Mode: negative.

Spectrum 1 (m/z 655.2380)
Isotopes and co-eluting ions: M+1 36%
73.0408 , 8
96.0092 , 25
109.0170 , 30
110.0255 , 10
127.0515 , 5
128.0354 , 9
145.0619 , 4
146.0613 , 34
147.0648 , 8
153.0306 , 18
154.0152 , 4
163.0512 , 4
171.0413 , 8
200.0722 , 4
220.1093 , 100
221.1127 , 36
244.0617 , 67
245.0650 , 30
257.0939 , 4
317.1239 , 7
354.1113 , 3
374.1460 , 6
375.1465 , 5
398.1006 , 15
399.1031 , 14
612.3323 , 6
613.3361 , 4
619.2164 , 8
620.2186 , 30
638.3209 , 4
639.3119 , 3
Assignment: C30H35N6O11-; most likely C30H36N6O11 as [M-H]-. No structure assigned. Class: Polypeptides. RT = 217 s Collision energy 30.
Ranked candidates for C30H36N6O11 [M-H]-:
- NCC(=O)NC(Cc1ccccc1)C(=O)NC(CC(=O)O)C(=O)NCC(=O)NC(CC(=O)O)C(=O)NC(Cc1ccccc1)C(=O)O (in silico): 0.21
- other: 0.79
Annotated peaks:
- 73.0408 C2H5N2O-
- 96.0092 C4H2NO2-
- 109.0170 C5H3NO2-•
- 110.0255 C5H4NO2-
- 127.0515 C5H7N2O2-
- 128.0354 C5H6NO3-
- 145.0619 C5H9N2O3-
- 146.0613 C9H8NO-
- 153.0306 C6H5N2O3-
- 154.0152 C6H4NO4-
- 163.0512 C8H7N2O2-
- 171.0413 C6H7N2O4-
- 200.0722 C12H10NO2-
- 220.1093 C11H14N3O2-
- 244.0617 C13H10NO4-
- 317.1239 C14H21O8-
- 375.1465 C21H19N4O3-
- 619.2164 C30H31N6O9- (2 H2O lost)

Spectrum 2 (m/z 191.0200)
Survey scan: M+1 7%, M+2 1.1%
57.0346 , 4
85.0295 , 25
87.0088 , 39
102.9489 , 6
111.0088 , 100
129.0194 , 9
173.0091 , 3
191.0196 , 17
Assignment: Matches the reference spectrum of Citric acid. Formula C6H8O7, ion [M-H]-, structure O=C(O)CC(O)(CC(=O)O)C(=O)O. Compound class: Organic acids and derivatives > Carboxylic acids and derivatives. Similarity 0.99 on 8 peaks. RT = 217 s Collision energy 30.
Annotated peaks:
- 57.0346 C3H5O-
- 85.0295 C4H5O2-
- 87.0088 C3H3O3-
- 111.0088 C5H3O3- (CH4O4 lost)
- 129.0194 C5H5O4- (CH2O3 lost)
- 173.0091 C6H5O6- (H2O lost)
- 191.0196 C6H7O7- precursor

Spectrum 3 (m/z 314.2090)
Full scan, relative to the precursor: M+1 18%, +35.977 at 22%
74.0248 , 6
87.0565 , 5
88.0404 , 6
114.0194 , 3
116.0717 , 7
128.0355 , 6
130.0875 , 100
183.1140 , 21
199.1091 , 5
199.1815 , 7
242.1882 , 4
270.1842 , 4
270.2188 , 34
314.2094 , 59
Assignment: Composition C15H28N3O4-; not identified further. RT = 218 s Collision energy 30.
Annotated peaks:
- 74.0248 C2H4NO2-
- 87.0565 C3H7N2O-
- 88.0404 C3H6NO2-
- 116.0717 C5H10NO2-
- 128.0355 C5H6NO3-
- 130.0875 C6H12NO2-
- 183.1140 C9H15N2O2-
- 199.1091 C9H15N2O3-
- 199.1815 C11H23N2O-
- 242.1882 C12H24N3O2- (C3H4O2 lost)
- 270.2188 C14H28N3O2- (CO2 lost)
- 314.2094 C15H28N3O4- precursor

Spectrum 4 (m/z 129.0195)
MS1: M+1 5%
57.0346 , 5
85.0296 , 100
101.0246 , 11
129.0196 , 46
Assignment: C5H5O4-; most likely C5H6O4 as [M-H]-. No structure assigned. RT = 218 s Collision energy 30.
Ranked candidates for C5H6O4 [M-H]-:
- Citraconic acid, CC(=CC(=O)O)C(=O)O: 0.21
- 2-methyl-3,4-dioxobutanoic acid, CC(C(=O)O)C(=O)C=O: 0.07
- O=C1CCC(C(=O)O)O1: 0.04
- 2,5-dioxopentanoic acid, O=CCCC(=O)C(=O)O: 0.04
- other: 0.64
Annotated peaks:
- 57.0346 C3H5O- (C2O3 lost)
- 85.0296 C4H5O2- (CO2 lost)
- 101.0246 C4H5O3- (CO lost)
- 129.0196 C5H5O4- precursor

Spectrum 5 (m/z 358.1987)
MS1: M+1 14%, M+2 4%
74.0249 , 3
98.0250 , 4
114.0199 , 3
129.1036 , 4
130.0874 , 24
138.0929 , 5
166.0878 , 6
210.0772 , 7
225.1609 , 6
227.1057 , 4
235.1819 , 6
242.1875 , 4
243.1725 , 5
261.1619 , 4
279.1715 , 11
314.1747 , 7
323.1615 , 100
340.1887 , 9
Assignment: C16H28N3O6-; most likely C16H29N3O6 as [M-H]-. No structure assigned. Class: Polypeptides. RT = 218 s Collision energy 30.
Ranked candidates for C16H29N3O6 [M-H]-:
- Asp-Ile-Leu, CCC(C)C(NC(=O)C(N)CC(=O)O)C(=O)NC(CC(C)C)C(=O)O: 0.08
- Asp-Ile-Ile, CCC(C)C(NC(=O)C(NC(=O)C(N)CC(=O)O)C(C)CC)C(=O)O: 0.06
- Asp-Leu-Ile, CCC(C)C(NC(=O)C(CC(C)C)NC(=O)C(N)CC(=O)O)C(=O)O: 0.06
- other: 0.80
Annotated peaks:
- 98.0250 C4H4NO2-
- 130.0874 C6H12NO2-
- 138.0929 C8H12NO-
- 166.0878 C9H12NO2-
- 210.0772 C10H12NO4-
- 225.1609 C12H21N2O2-
- 235.1819 C14H23N2O-
- 242.1875 C12H24N3O2-
- 243.1725 C12H23N2O3-
- 261.1619 C15H21N2O2- (CH7NO4 lost)
- 279.1715 C15H23N2O3- (CH5NO3 lost)
- 323.1615 C16H23N2O5- (H2O + NH3 lost)
- 340.1887 C16H26N3O5- (H2O lost)

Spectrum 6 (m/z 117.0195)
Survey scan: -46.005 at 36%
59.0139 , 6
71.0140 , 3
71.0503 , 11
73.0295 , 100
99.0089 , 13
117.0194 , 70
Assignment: Composition C4H5O4-; not identified further. RT = 218 s Collision energy 30.
Annotated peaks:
- 59.0139 C2H3O2- (C2H2O2 lost)
- 73.0295 C3H5O2- (CO2 lost)
- 99.0089 C4H3O3- (H2O lost)
- 117.0194 C4H5O4- precursor

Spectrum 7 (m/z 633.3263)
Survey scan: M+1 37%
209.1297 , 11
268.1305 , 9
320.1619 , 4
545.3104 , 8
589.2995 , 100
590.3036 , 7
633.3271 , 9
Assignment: C30H45N6O9-; most likely C30H46N6O9 as [M-H]-. No structure assigned. RT = 219 s Collision energy 30.
Ranked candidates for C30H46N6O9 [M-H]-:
- CC(C)CC(NC(=O)C1CCCN1C(=O)C1CCC(=O)N1)C(=O)N1CCCC1C(=O)N1CCCC1C(=O)NC(C(=O)O)C(C)O (in silico): 0.15
- CCC(C)C(NC(=O)C1CCCN1C(=O)C1CCC(=O)N1)C(=O)N1CCCC1C(=O)N1CCCC1C(=O)NC(C(=O)O)C(C)O (in silico): 0.07
- other: 0.78
Annotated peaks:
- 209.1297 C11H17N2O2-
- 268.1305 C12H18N3O4-
- 320.1619 C16H22N3O4-
- 545.3104 C27H41N6O6- (C3H4O3 lost)
- 589.2995 C28H41N6O8- (C2H4O lost)
- 633.3271 C30H45N6O9- precursor

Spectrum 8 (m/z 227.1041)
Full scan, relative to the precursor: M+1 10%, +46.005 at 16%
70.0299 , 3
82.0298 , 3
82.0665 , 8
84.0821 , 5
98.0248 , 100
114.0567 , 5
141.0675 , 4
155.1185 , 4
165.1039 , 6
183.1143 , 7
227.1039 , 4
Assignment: Composition C10H15N2O4-; not identified further. Class: Carboxylic acids and derivatives. May be an in-source fragment. RT = 219 s Collision energy 30.
Annotated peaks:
- 82.0665 C5H8N-
- 84.0821 C5H10N-
- 98.0248 C4H4NO2-
- 114.0567 C5H8NO2-
- 155.1185 C8H15N2O- (C2O3 lost)
- 165.1039 C9H13N2O- (CH2O3 lost)
- 183.1143 C9H15N2O2- (CO2 lost)
- 227.1039 C10H15N2O4- precursor

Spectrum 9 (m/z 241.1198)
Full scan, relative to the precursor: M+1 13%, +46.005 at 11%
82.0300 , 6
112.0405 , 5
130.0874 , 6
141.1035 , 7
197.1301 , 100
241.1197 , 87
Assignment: Composition C11H17N2O4-; not identified further. Class: Carboxylic acids and derivatives. May be an in-source fragment. RT = 219 s Collision energy 30.
Annotated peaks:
- 82.0300 C4H4NO-
- 112.0405 C5H6NO2-
- 130.0874 C6H12NO2-
- 141.1035 C7H13N2O-
- 197.1301 C10H17N2O2- (CO2 lost)
- 241.1197 C11H17N2O4- precursor

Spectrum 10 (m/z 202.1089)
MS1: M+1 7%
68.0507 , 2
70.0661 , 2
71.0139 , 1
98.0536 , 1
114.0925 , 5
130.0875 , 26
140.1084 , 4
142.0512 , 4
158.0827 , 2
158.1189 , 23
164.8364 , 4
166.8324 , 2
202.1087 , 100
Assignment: C9H16NO4-; most likely C9H17NO4 as [M-H]-. No structure assigned. RT = 220 s Collision energy 30.
Ranked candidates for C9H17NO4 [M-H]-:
- N-Lactoyl-leucine (N-Lac-Leu), CC(C)CC(NC(=O)C(C)O)C(=O)O: 0.24
- N-Lactoyl-isoleucine (N-Lac-Ile), CCC(C)C(NC(=O)C(C)O)C(=O)O (in silico): 0.04
- other: 0.72
Annotated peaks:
- 68.0507 C4H6N-
- 70.0661 C4H8N-
- 71.0139 C3H3O2-
- 114.0925 C6H12NO- (C3H4O3 lost)
- 130.0875 C6H12NO2- (C3H4O2 lost)
- 140.1084 C8H14NO- (CH2O3 lost)
- 142.0512 C6H8NO3- (C3H8O lost)
- 158.0827 C7H12NO3- (C2H4O lost)
- 158.1189 C8H16NO2- (CO2 lost)
- 202.1087 C9H16NO4- precursor

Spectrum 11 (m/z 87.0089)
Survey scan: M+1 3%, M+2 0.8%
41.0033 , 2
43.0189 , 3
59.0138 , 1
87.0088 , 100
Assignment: Composition C3H3O3-; not identified further. RT = 220 s Collision energy 30.
Annotated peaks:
- 41.0033 C2HO- (CH2O2 lost)
- 43.0189 C2H3O- (CO2 lost)
- 59.0138 C2H3O2- (CO lost)
- 87.0088 C3H3O3- precursor

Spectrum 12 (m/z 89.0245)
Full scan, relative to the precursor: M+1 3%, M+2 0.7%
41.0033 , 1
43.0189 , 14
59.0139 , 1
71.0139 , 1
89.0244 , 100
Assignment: Composition C3H5O3-; not identified further. RT = 221 s Collision energy 30.
Annotated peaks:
- 41.0033 C2HO- (CH4O2 lost)
- 43.0189 C2H3O- (CH2O2 lost)
- 59.0139 C2H3O2- (CH2O lost)
- 71.0139 C3H3O2- (H2O lost)
- 89.0244 C3H5O3- precursor

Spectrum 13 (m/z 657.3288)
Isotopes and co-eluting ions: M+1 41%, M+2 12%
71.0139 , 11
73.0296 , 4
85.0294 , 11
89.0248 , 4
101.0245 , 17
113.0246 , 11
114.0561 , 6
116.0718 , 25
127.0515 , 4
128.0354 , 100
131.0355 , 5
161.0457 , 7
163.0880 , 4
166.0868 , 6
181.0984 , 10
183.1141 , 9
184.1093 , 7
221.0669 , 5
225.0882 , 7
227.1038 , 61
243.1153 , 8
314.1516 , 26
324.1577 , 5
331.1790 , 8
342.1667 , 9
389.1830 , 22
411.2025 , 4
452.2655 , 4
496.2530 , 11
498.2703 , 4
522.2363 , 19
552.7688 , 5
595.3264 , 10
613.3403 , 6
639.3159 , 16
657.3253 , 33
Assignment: C32H45N6O9-; most likely C32H46N6O9 as [M-H]-. No structure assigned. RT = 221 s Collision energy 30.
Annotated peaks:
- 71.0139 C3H3O2-
- 85.0294 C4H5O2-
- 89.0248 C3H5O3-
- 101.0245 C4H5O3-
- 113.0246 C5H5O3-
- 114.0561 C5H8NO2-
- 116.0718 C5H10NO2-
- 127.0515 C5H7N2O2-
- 128.0354 C5H6NO3-
- 161.0457 C6H9O5-
- 163.0880 C9H11N2O-
- 166.0868 C9H12NO2-
- 181.0984 C9H13N2O2-
- 183.1141 C9H15N2O2-
- 184.1093 C8H14N3O2-
- 221.0669 C8H13O7-
- 225.0882 C10H13N2O4-
- 227.1038 C10H15N2O4-
- 314.1516 C17H20N3O3-
- 342.1667 C15H24N3O6-
- 411.2025 C21H31O8-
- 496.2530 C23H36N4O8-•
- 522.2363 C27H32N5O6-
- 595.3264 C31H43N6O6- (CH2O3 lost)
- 639.3159 C32H43N6O8- (H2O lost)
- 657.3253 C32H45N6O9- precursor

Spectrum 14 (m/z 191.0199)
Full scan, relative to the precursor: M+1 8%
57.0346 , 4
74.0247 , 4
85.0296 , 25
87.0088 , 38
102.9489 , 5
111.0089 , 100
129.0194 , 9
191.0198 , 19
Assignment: Putatively Citric acid (C6H8O7, [M-H]-): O=C(O)CC(O)(CC(=O)O)C(=O)O. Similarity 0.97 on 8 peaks. RT = 221 s Collision energy 30.
Annotated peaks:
- 57.0346 C3H5O-
- 85.0296 C4H5O2-
- 87.0088 C3H3O3-
- 111.0089 C5H3O3- (CH4O4 lost)
- 129.0194 C5H5O4- (CH2O3 lost)
- 191.0198 C6H7O7- precursor

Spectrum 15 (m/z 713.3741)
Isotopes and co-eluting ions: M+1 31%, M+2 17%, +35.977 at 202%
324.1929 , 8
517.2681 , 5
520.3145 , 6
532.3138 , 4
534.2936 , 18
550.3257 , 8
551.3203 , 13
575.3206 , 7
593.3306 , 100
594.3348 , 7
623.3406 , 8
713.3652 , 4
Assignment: Unknown. RT = 222 s Collision energy 30.

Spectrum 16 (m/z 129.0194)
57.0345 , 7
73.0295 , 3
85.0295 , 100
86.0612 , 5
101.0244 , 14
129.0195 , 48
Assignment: C5H5O4-; most likely C5H6O4 as [M-H]-. No structure assigned. RT = 223 s Collision energy 30.
Ranked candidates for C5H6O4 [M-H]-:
- Citraconic acid, CC(=CC(=O)O)C(=O)O: 0.21
- 2-methyl-3,4-dioxobutanoic acid, CC(C(=O)O)C(=O)C=O: 0.07
- O=C1CCC(C(=O)O)O1: 0.04
- 2,5-dioxopentanoic acid, O=CCCC(=O)C(=O)O: 0.04
- other: 0.64
Annotated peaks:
- 57.0345 C3H5O- (C2O3 lost)
- 85.0295 C4H5O2- (CO2 lost)
- 101.0244 C4H5O3- (CO lost)
- 129.0195 C5H5O4- precursor

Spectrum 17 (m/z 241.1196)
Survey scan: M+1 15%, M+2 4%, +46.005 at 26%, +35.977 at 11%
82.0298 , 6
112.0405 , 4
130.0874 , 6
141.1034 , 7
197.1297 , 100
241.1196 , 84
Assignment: Composition C11H17N2O4-; not identified further. May be an in-source fragment. RT = 224 s Collision energy 30.
Annotated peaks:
- 82.0298 C4H4NO-
- 112.0405 C5H6NO2-
- 130.0874 C6H12NO2-
- 141.1034 C7H13N2O-
- 197.1297 C10H17N2O2- (CO2 lost)
- 241.1196 C11H17N2O4- precursor

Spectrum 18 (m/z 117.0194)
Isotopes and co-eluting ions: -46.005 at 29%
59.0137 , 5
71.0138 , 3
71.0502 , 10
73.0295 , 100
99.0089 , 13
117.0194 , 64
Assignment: Composition C4H5O4-; not identified further. RT = 224 s Collision energy 30.
Annotated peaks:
- 59.0137 C2H3O2- (C2H2O2 lost)
- 73.0295 C3H5O2- (CO2 lost)
- 99.0089 C4H3O3- (H2O lost)
- 117.0194 C4H5O4- precursor

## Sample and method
Organism: Lacticaseibacillus casei
MS platform: Thermo Orbitrap Exploris 120
Preparation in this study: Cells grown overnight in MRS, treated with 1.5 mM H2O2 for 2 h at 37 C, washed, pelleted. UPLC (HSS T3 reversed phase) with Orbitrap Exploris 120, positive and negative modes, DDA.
Medium: MRS
Genotype: evolved strain
Treatment: hydrogen peroxide oxidative stress
Method: negative ion mode, reversed phase
Material: bacterial cells
Time: 2 hours
Dose: 1.5 mM
Data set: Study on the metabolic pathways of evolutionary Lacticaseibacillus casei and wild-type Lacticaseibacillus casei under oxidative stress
